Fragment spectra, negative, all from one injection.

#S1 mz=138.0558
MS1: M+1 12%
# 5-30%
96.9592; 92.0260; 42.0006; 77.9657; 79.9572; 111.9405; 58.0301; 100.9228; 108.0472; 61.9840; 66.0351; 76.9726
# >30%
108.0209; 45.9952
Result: The ion is C7H8NO2-. Possibly formed in the source. Elutes at 1.4 min.
Fragment ions: 58.0301: C2H4NO- | 66.0351: C4H4N- | 92.0260: C6H4O-• | 108.0209: C6H4O2-•

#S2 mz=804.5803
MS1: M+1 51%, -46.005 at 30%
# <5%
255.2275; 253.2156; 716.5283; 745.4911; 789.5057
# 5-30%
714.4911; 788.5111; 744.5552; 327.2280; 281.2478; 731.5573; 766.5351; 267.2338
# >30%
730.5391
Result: Level 3: C41H80NO8P | [M+CH3COO]- | PC 33:1 or isomer. Sum composition; the individual chains are not resolved. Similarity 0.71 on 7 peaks. Elutes at 2.4 min.
Fragment ions: 253.2156: C16H29O2- | 267.2338: C17H31O2- | 281.2478: C18H33O2- | 730.5391: C40H77NO8P-

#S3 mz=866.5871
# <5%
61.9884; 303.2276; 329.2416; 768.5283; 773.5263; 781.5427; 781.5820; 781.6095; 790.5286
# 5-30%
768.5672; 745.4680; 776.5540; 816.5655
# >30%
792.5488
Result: The ion is C46H86NNaO10P-. This ion alone may not settle the call. Elutes at 2.3 min.
Fragment ions: 773.5263: C40H79NaO10P- | 781.5427: C44H78O9P-

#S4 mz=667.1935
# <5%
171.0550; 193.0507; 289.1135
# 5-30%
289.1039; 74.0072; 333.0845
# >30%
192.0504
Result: The ion is C32H35N4O8S2-. Class: Peptidomimetics. Elutes at 2.6 min.
Chance of each structure for C16H18N2O4S [2M-H]-: Penicillin G, CC1(C)SC2C(NC(=O)Cc3ccccc3)C(=O)N2C1C(=O)O: 30% | benzylpenillic acid, CC1(C)SC2C(C(=O)O)N=C(Cc3ccccc3)N2C1C(=O)O: 3% | other: 67%
Fragment ions: 74.0072: C2H4NS- | 192.0504: C6H10NO6-

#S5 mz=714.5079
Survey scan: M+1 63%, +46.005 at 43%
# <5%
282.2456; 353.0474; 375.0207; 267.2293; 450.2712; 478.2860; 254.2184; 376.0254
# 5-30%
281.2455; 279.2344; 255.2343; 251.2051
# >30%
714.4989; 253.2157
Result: [M-H]- of PE 34:2, C39H74NO8P (rule-based lipid annotation). Only the total of carbons and double bonds is known. Elutes at 1.8 min.
Fragment ions: 253.2157: C16H29O2- | 714.4989: precursor

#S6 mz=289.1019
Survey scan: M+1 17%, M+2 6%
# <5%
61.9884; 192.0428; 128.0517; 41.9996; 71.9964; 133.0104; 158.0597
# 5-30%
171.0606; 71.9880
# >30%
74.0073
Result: Likely formula C15H18N2O2S ([M-H]-, ion C15H17N2O2S-). Elutes at 2.6 min.
Chance of each structure for C15H18N2O2S [M-H]-: CC1(C)CN2C(=O)C(NC(=O)Cc3ccccc3)C2S1 (in silico): 20% | CC1SC2C(NC(=O)Cc3ccccc3)C(=O)N2C1C: 3% | other: 77%
Fragment ions: 74.0073: C2H4NS- | 171.0606: C7H11N2OS-

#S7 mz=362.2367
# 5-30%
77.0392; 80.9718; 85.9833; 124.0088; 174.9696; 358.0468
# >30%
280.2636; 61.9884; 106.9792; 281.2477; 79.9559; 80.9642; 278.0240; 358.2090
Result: No annotation. Elutes at 0.6 min.

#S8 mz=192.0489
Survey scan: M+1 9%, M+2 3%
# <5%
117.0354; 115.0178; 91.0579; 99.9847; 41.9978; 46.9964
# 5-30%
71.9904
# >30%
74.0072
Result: The ion is C10H10NOS-. Class: Benzene and substituted derivatives. Elutes at 2.6 min.
Fragment ions: 71.9904: C2H2NS- | 74.0072: C2H4NS- | 117.0354: C8H5O-

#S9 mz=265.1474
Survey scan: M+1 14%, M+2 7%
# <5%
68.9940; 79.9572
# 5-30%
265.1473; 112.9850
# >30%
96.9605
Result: [M-H]- of C12H26O4S: Dodecyl sulfate, CCCCCCCCCCCCOS(=O)(=O)O, or an isomer much like it. Class: Organic sulfuric acids and derivatives. Elutes at 0.5 min.
Chance of each structure for C12H26O4S [M-H]-: Dodecyl sulfate, CCCCCCCCCCCCOS(=O)(=O)O: 91% | other: 9%
Fragment ions: 96.9605: HO4S- | 265.1473: precursor

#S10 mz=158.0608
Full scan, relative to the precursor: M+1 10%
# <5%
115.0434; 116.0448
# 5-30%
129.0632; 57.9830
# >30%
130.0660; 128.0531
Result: Likely formula C10H9NO ([M-H]-, ion C10H8NO-). Elutes at 0.5 min.
Chance of each structure for C10H9NO [M-H]-: Indole-3-acetaldehyde, O=CCc1c[nH]c2ccccc12: 27% | Cc1[nH]c2ccccc2c1C=O: 5% | 4-methyl-1H-indole-3-carbaldehyde, Cc1cccc2[nH]cc(C=O)c12: 4% | other: 64%
Fragment ions: 130.0660: C9H8N-

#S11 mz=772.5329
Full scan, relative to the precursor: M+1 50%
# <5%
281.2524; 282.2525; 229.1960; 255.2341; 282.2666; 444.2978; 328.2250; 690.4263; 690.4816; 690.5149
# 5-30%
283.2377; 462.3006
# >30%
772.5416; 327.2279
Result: [M-H]- of C45H76NO7P. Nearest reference: PE O-40:8; the fit is partial. Sum composition; the individual chains are not resolved. (ether phosphatidylethanolamine). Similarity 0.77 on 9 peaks. Elutes at 2.3 min.
Fragment ions: 229.1960: C17H25- | 327.2279: C15H36O5P- | 328.2250: C14H35NO5P-

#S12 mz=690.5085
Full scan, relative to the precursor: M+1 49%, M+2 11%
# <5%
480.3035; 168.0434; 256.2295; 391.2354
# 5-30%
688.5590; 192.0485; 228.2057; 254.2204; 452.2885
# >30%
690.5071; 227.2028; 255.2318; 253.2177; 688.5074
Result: Likely formula C37H74NO8P ([M-H]-, ion C37H73NO8P-). Class: Glycerophospholipids. Elutes at 2.5 min.
Chance of each structure for C37H74NO8P [M-H]-: CCCCCCCCCCCCCCCC(=O)OCC(COP(=O)(O)OCCN(C)C)OC(=O)CCCCCCCCCCCCC: 17% | CCCCCCCCCCCCCCCC(=O)OC(COC(=O)CCCCCCCCCCCCC)COP(=O)(O)OCCCCN: 4% | CCCCCCCCCCCCCCC(=O)OCC(COP(=O)(O)OCCCCN)OC(=O)CCCCCCCCCCCCCC: 3% | CCCCCCCCCCCCCC(=O)OCC(COP(=O)(OCC)OCCN(C)C)OC(=O)CCCCCCCCCCCCC: 3% | other: 73%
Fragment ions: 168.0434: C4H11NO4P- | 227.2028: C14H27O2- | 253.2177: C16H29O2- | 255.2318: C16H31O2- | 256.2295: C15H30NO2- | 690.5071: precursor

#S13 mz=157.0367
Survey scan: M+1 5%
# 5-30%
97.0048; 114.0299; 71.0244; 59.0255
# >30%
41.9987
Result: Putatively Allantoin (C4H6N4O3, [M-H]-): NC(=O)NC1NC(=O)NC1=O No standard was run, so an isomer is possible. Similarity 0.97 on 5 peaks. Elutes at 3.0 min.
Fragment ions: 41.9987: CNO- cyanate | 71.0244: C2H3N2O- | 97.0048: C3HN2O2- | 114.0299: C3H4N3O2-

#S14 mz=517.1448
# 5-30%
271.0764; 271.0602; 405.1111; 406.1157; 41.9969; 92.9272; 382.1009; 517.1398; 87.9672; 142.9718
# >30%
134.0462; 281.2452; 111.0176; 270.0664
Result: Unassigned. Elutes at 2.8 min.

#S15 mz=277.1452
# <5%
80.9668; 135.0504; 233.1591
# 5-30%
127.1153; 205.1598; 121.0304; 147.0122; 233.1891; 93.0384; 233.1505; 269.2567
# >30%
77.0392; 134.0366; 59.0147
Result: Likely formula C16H22O4 ([M-H]-, ion C16H21O4-). Class: Benzene and substituted derivatives. Elutes at 0.6 min.
Chance of each structure for C16H22O4 [M-H]-: MEHP, CCCCC(CC)COC(=O)c1ccccc1C(=O)O: 12% | Octyl hydrogen phthalate, CCCCCCCCOC(=O)c1ccccc1C(=O)O: 8% | Dibutyl phthalate, CCCCOC(=O)c1ccccc1C(=O)OCCCC: 6% | other: 74%
Fragment ions: 59.0147: C2H3O2- | 77.0392: C6H5- | 134.0366: C8H6O2-• | 205.1598: C14H21O-

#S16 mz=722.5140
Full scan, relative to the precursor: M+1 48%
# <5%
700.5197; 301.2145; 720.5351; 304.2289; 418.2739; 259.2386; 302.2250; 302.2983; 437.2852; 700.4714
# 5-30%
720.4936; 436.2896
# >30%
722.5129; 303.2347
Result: Likely formula C41H74NO7P ([M-H]-, ion C41H73NO7P-). Class: Glycerophospholipids. Elutes at 2.4 min.

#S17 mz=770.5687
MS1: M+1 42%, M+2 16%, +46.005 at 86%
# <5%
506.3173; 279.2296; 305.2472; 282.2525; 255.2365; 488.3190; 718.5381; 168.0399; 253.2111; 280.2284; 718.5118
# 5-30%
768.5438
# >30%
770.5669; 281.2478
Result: Likely formula C43H82NO8P ([M-H]-, ion C43H81NO8P-). Class: Glycerophospholipids. Elutes at 2.4 min.
Chance of each structure for C43H82NO8P [M-H]-: PE-NMe2(18:1(11Z)/18:1(9Z)), CCCCCCC=CCCCCCCCCCC(=O)OCC(COP(=O)(O)OCCN(C)C)OC(=O)CCCCCCCC=CCCCCCCCC: 14% | other: 86%
Fragment ions: 281.2478: C18H33O2- | 770.5669: precursor

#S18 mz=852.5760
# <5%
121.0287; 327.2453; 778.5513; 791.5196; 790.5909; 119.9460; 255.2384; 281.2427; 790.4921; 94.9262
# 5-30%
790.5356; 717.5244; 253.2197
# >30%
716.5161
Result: The ion is C47H83NO10P-. Class: Glycerophospholipids. Elutes at 2.1 min.
Fragment ions: 121.0287: C7H5O2- | 716.5161: C46H71NO3P- | 790.5356: C45H77NO8P- | 791.5196: C45H76O9P-

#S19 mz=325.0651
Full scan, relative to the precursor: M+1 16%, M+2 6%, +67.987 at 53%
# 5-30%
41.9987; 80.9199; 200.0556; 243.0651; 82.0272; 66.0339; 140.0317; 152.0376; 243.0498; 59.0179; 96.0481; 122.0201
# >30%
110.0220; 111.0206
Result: Unknown. Elutes at 2.6 min.

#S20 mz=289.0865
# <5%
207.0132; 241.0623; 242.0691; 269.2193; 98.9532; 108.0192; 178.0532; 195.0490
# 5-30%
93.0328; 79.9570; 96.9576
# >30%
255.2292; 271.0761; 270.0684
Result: Not annotated. Elutes at 0.5 min.

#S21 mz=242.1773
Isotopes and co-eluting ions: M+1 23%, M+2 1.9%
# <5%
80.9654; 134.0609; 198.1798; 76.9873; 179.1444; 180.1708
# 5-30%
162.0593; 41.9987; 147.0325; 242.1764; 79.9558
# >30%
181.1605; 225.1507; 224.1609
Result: Likely formula C13H25NO3 ([M-H]-, ion C13H24NO3-). Class: Fatty Acyls. Elutes at 0.5 min.
Chance of each structure for C13H25NO3 [M-H]-: 13-amino-13-oxotridecanoic acid, NC(=O)CCCCCCCCCCCC(=O)O (in silico): 16% | other: 84%
Fragment ions: 41.9987: CNO- | 181.1605: C12H21O- | 225.1507: C13H21O3- | 242.1764: precursor

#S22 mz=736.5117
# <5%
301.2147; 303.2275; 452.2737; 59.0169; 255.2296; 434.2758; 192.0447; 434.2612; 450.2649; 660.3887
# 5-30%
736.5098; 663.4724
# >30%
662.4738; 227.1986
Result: Lipid PC 28:0 (C36H72NO8P, [M+CH3COO]-); chains and positions are not fixed. Elutes at 2.5 min.
Fragment ions: 301.2147: C20H29O2- | 662.4738: C35H69NO8P- | 736.5098: precursor

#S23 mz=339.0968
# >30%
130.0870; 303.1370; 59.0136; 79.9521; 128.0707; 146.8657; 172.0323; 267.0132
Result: Not annotated. Elutes at 3.1 min.

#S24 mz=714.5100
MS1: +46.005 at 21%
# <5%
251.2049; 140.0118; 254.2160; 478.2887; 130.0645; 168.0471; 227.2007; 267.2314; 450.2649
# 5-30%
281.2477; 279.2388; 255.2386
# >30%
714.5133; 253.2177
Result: [M-H]- of PE 16:1_18:1, C39H74NO8P (rule-based lipid annotation). Elutes at 0.6 min.
Fragment ions: 253.2177: C16H29O2- | 281.2477: C18H33O2- | 714.5133: precursor

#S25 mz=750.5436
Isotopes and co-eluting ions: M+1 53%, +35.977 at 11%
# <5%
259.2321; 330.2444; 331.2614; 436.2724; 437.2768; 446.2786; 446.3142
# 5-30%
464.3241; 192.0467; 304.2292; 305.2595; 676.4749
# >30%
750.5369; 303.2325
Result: Likely formula C43H78NO7P ([M-H]-, ion C43H77NO7P-). Class: Glycerophospholipids. Elutes at 2.3 min.
Fragment ions: 303.2325: C20H31O2- | 304.2292: C19H30NO2- | 750.5369: precursor

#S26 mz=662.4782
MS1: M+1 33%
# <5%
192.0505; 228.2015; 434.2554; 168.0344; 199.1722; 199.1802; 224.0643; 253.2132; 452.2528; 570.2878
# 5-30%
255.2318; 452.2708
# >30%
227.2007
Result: Likely formula C35H70NO8P ([M-H]-, ion C35H69NO8P-). Elutes at 2.5 min.
Fragment ions: 227.2007: C14H27O2- | 255.2318: C16H31O2-

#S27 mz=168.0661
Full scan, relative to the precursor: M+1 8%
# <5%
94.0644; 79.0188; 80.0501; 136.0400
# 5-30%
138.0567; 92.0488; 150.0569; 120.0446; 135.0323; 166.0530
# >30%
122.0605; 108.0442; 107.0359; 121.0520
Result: Neutral formula C8H11NO3 ([M-H]-); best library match pyridoxine, SMILES Cc1ncc(CO)c(CO)c1O. Elutes at 1.7 min.
Fragment ions: 80.0501: C5H6N- | 108.0442: C6H6NO- | 120.0446: C7H6NO- | 121.0520: C7H7NO-• | 122.0605: C7H8NO- | 136.0400: C7H6NO2- | 138.0567: C7H8NO2-

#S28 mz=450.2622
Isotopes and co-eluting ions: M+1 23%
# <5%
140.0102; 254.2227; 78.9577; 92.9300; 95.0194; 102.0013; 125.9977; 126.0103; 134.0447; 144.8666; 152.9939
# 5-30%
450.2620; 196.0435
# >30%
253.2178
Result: lysophosphatidylethanolamine; LPE 16:1; C21H42NO7P; [M-H]-. Elutes at 3.3 min.
Fragment ions: 253.2178: C16H29O2- | 450.2620: precursor

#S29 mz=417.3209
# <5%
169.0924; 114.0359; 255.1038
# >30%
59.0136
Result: The ion is C23H45O6-. Elutes at 0.6 min.
Fragment ions: 59.0136: C2H3O2-

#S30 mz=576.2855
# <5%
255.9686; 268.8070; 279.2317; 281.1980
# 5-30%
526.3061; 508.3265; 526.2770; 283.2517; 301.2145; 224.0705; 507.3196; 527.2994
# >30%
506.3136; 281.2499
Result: Unassigned. Elutes at 3.1 min.

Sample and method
Sample origin: Homo sapiens
MS platform: ABI Sciex 6600 TripleTOF
Genotype: circLARP2 knockout
Strain: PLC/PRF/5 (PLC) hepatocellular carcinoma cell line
Material: Cultured cells
Run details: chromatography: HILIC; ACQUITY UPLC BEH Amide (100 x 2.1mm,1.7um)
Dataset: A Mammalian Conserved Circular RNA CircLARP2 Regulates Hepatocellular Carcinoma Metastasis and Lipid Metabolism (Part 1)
